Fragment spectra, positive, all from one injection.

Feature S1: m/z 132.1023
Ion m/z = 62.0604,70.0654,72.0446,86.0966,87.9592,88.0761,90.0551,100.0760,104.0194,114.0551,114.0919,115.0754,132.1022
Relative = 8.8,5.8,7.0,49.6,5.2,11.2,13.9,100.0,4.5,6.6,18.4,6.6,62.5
assignment = C2H8NO+ (loss of C4H6O),C4H8N+ (loss of C2H6O2),C3H6NO+ (loss of C3H8O),C5H12N+ (loss of CH2O2),-,C4H10NO+ (loss of C2H4O),C3H8NO2+ (loss of C3H6),C5H10NO+ (loss of CH4O),-,-,C6H12NO+ (loss of H2O),C6H11O2+ (loss of NH3),C6H14NO2+ precursor
ID: Ion C6H14NO2+, likely [M+H]+ of C6H13NO2; structure open. Retention time: 6.7 min.
Ranked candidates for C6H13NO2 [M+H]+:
- Leucine, CC(C)CC(N)C(=O)O, p=0.13
- NAE 4:0, CCCC(=O)NCCO, p=0.05
- N-(2-hydroxyethyl)-2-methylpropanamide, CC(C)C(=O)NCCO, p=0.03
- other, p=0.79

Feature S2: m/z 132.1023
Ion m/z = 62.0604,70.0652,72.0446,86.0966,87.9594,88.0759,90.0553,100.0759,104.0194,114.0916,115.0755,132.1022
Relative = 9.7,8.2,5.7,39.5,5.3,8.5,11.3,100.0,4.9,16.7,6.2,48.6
assignment = C2H8NO+ (loss of C4H6O),C4H8N+ (loss of C2H6O2),C3H6NO+ (loss of C3H8O),C5H12N+ (loss of CH2O2),-,C4H10NO+ (loss of C2H4O),C3H8NO2+ (loss of C3H6),C5H10NO+ (loss of CH4O),-,C6H12NO+ (loss of H2O),C6H11O2+ (loss of NH3),C6H14NO2+ precursor
ID: Ion C6H14NO2+, likely [M+H]+ of C6H13NO2; structure open. Retention time: 6.8 min.
Ranked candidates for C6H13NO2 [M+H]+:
- Leucine, CC(C)CC(N)C(=O)O, p=0.13
- NAE 4:0, CCCC(=O)NCCO, p=0.05
- N-(2-hydroxyethyl)-2-methylpropanamide, CC(C)C(=O)NCCO, p=0.03
- other, p=0.79

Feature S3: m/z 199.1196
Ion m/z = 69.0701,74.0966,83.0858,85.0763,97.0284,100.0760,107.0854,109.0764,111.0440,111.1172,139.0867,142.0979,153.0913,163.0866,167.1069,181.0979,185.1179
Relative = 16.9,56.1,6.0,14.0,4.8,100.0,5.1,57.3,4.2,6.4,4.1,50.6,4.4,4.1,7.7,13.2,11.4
assignment = C5H9+,C4H12N+,C6H11+,C4H9N2+,C5H5O2+,C5H10NO+ (loss of C3H5N3O),-,C6H9N2+ (loss of C2H6N2O2),C6H7O2+ (loss of C2H8N4),-,C7H11N2O+ (loss of CH4N2O),C6H12N3O+ (loss of C2H3NO),-,-,-,-,-
ID: Ion C8H15N4O2+, likely [M+H]+ of C8H14N4O2; structure open. Retention time: 7.0 min.

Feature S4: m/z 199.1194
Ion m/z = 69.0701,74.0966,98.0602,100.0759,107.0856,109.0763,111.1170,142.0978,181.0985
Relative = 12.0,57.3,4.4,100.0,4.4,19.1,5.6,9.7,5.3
assignment = C5H9+,C4H12N+,C5H8NO+,C5H10NO+ (loss of C3H5N3O),-,C6H9N2+ (loss of C2H6N2O2),-,C6H12N3O+ (loss of C2H3NO),-
ID: Ion C8H15N4O2+, likely [M+H]+ of C8H14N4O2; structure open. Retention time: 7.1 min.

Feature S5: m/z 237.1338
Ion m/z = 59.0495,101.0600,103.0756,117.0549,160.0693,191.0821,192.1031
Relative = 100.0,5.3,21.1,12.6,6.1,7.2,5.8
assignment = C3H7O+,C5H9O2+,C5H11O2+,C5H9O3+,-,-,-
ID: Ion C10H21O6+, likely [M+H]+ of C10H20O6; structure open. Class: Carboxylic acids and derivatives. Retention time: 7.1 min.
Ranked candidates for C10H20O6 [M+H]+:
- 2-methoxyethyl 2-[2-(2-methoxyethoxy)ethoxy]acetate, COCCOCCOCC(=O)OCCOC, p=0.11
- methyl 2-[2-[2-(2-methoxyethoxy)ethoxy]ethoxy]acetate, COCCOCCOCCOCC(=O)OC, p=0.07
- other, p=0.82

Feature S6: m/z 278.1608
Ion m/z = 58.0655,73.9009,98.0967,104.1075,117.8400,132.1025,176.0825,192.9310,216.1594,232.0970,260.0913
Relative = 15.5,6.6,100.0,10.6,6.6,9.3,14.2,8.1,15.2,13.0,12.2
assignment = C3H8N+,-,C6H12N+,C5H14NO+,-,C6H14NO2+,-,-,C11H22NO3+ (loss of CH2O3),-,-
ID: Composition C12H24NO6+; not identified further. This ion alone may not settle the call. Retention time: 7.1 min.

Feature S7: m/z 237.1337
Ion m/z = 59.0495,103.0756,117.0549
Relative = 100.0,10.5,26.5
assignment = C3H7O+,C5H11O2+,C5H9O3+
ID: Ion C10H21O6+, likely [M+H]+ of C10H20O6; structure open. Class: Carboxylic acids and derivatives. Retention time: 7.1 min.
Ranked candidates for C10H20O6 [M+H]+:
- 2-methoxyethyl 2-[2-(2-methoxyethoxy)ethoxy]acetate, COCCOCCOCC(=O)OCCOC, p=0.11
- methyl 2-[2-[2-(2-methoxyethoxy)ethoxy]ethoxy]acetate, COCCOCCOCCOCC(=O)OC, p=0.07
- other, p=0.82

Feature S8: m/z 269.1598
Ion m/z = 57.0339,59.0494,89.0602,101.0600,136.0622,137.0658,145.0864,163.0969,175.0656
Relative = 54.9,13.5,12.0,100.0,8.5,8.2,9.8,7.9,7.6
assignment = C3H5O+,C3H7O+,C4H9O2+,C5H9O2+,-,-,C7H13O3+,C7H15O4+,-
ID: Ion C11H25O7+, likely [M+H]+ of C11H24O7; structure open. Retention time: 7.2 min.
Ranked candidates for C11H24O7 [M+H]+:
- 1,3-bis[2-(2-hydroxyethoxy)ethoxy]propan-2-ol, OCCOCCOCC(O)COCCOCCO, p=0.21
- 2-[2-[2,3-bis(2-hydroxyethoxy)propoxy]ethoxy]ethanol, OCCOCCOCC(COCCO)OCCO, p=0.09
- 2-[2-[1,3-bis(2-hydroxyethoxy)propan-2-yloxy]ethoxy]ethanol, OCCOCCOC(COCCO)COCCO, p=0.07
- OCCOCCOCC(CO)OCCOCCO (in silico), p=0.03
- other, p=0.60

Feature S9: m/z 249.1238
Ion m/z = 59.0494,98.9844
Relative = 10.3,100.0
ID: Not annotated. Retention time: 7.3 min.

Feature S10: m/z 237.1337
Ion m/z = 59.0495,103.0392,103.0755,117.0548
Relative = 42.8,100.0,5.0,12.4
assignment = C3H7O+,C4H7O3+,C5H11O2+,C5H9O3+
ID: Ion C10H21O6+, likely [M+H]+ of C10H20O6; structure open. Class: Carboxylic acids and derivatives. Retention time: 7.3 min.
Ranked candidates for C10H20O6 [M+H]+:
- methyl 2-[2-[2-(2-methoxyethoxy)ethoxy]ethoxy]acetate, COCCOCCOCCOCC(=O)OC, p=0.24
- 2-methoxyethyl 2-[2-(2-methoxyethoxy)ethoxy]acetate, COCCOCCOCC(=O)OCCOC, p=0.11
- other, p=0.65

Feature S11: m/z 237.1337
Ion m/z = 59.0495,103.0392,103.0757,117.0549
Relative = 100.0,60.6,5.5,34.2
assignment = C3H7O+,C4H7O3+,C5H11O2+,C5H9O3+
ID: Ion C10H21O6+, likely [M+H]+ of C10H20O6; structure open. Class: Carboxylic acids and derivatives. Retention time: 7.4 min.
Ranked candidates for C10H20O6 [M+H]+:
- methyl 2-[2-[2-(2-methoxyethoxy)ethoxy]ethoxy]acetate, COCCOCCOCCOCC(=O)OC, p=0.24
- 2-methoxyethyl 2-[2-(2-methoxyethoxy)ethoxy]acetate, COCCOCCOCC(=O)OCCOC, p=0.11
- other, p=0.65

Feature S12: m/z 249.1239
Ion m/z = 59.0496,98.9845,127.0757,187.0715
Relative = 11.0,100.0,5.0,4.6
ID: No annotation. Retention time: 7.6 min.

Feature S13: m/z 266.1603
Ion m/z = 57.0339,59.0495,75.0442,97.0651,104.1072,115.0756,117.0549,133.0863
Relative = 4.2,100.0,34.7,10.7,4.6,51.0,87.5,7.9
assignment = C3H5O+,C3H7O+,C3H7O2+,C6H9O+,-,C6H11O2+,C5H9O3+,C6H13O3+
ID: Ion C11H24NO6+, likely [M+NH4]+ of C11H20O6; structure open. Retention time: 7.7 min.

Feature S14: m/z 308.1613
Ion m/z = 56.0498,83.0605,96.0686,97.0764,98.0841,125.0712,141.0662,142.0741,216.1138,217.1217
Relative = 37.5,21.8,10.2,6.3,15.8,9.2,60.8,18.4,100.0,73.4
assignment = C3H6N+,C4H7N2+,-,C5H9N2+,-,C6H9N2O+,C6H9N2O2+,-,C12H14N3O+ (loss of C3H8O3),C12H15N3O+•
ID: Ion C15H22N3O4+; neutral C15H21N3O4, RDBE 7; structure open. Retention time: 7.9 min.

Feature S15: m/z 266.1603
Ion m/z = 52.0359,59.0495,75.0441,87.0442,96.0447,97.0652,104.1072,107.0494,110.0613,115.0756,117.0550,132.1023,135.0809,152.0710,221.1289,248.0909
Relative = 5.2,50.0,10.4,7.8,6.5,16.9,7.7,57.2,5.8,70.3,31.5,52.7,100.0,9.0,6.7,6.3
assignment = -,C3H7O+,C3H7O2+,C4H7O2+,-,C6H9O+,-,C7H7O+,-,C6H11O2+,C5H9O3+,-,C9H11O+,C8H10NO2+,-,-
ID: Formula only (level 4): ion C11H24NO6+; adduct uncertain. Retention time: 7.9 min.

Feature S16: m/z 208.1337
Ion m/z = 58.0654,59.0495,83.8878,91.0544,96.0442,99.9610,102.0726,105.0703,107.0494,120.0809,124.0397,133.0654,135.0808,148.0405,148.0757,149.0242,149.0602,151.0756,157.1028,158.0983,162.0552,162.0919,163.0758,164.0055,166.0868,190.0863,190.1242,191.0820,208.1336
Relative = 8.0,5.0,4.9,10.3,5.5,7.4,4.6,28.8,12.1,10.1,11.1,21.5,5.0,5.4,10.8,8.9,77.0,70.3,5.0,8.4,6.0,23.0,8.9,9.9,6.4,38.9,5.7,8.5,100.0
assignment = C3H8N+,C3H7O+,-,C7H7+,C5H6NO+,-,-,C8H9+,C7H7O+,C8H10N+ (loss of C4H8O2),C6H6NO2+ (loss of C6H12),C9H9O+ (loss of C3H9NO),C9H11O+ (loss of C3H7NO),-,C9H10NO+ (loss of C3H8O),-,C9H9O2+ (loss of C3H9N),C9H11O2+ (loss of C3H7N),-,-,-,C10H12NO+ (loss of C2H6O),C10H11O2+ (loss of C2H7N),-,C9H12NO2+ (loss of C3H6),-,C12H16NO+ (loss of H2O),-,C12H18NO2+ precursor
ID: Composition C12H18NO2+; not identified further. Retention time: 8.3 min.

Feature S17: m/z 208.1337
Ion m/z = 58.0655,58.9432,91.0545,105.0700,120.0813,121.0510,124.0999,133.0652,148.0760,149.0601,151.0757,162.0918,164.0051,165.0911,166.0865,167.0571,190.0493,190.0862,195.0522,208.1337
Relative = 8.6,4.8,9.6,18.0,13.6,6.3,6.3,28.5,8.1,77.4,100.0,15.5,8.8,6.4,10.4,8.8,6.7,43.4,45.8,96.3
assignment = C3H8N+,-,C7H7+,C8H9+,C8H10N+ (loss of C4H8O2),-,-,C9H9O+ (loss of C3H9NO),C9H10NO+ (loss of C3H8O),C9H9O2+ (loss of C3H9N),C9H11O2+ (loss of C3H7N),C10H12NO+ (loss of C2H6O),-,C10H13O2+ (loss of C2H5N),C9H12NO2+ (loss of C3H6),-,-,-,-,C12H18NO2+ precursor
ID: Composition C12H18NO2+; not identified further. Retention time: 8.4 min.

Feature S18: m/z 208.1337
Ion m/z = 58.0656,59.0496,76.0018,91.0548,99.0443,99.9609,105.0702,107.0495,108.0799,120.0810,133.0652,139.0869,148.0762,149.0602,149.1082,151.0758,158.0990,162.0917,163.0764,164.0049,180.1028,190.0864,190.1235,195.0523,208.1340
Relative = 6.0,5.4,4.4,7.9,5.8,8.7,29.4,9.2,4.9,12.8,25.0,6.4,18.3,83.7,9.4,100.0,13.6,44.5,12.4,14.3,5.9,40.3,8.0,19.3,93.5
assignment = C3H8N+,C3H7O+,-,C7H7+,C5H7O2+,-,C8H9+,C7H7O+,-,C8H10N+ (loss of C4H8O2),C9H9O+ (loss of C3H9NO),-,C9H10NO+ (loss of C3H8O),C9H9O2+ (loss of C3H9N),-,C9H11O2+ (loss of C3H7N),-,C10H12NO+ (loss of C2H6O),C10H11O2+ (loss of C2H7N),-,C10H14NO2+ (loss of C2H4),-,C12H16NO+ (loss of H2O),-,C12H18NO2+ precursor
ID: Composition C12H18NO2+; not identified further. Retention time: 8.5 min.

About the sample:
Instrument: Q Exactive
Preparation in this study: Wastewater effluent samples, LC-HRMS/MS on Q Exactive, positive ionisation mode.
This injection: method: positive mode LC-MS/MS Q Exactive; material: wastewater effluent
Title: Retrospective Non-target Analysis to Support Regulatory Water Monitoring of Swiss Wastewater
Keywords: wastewater, wastewater effluent
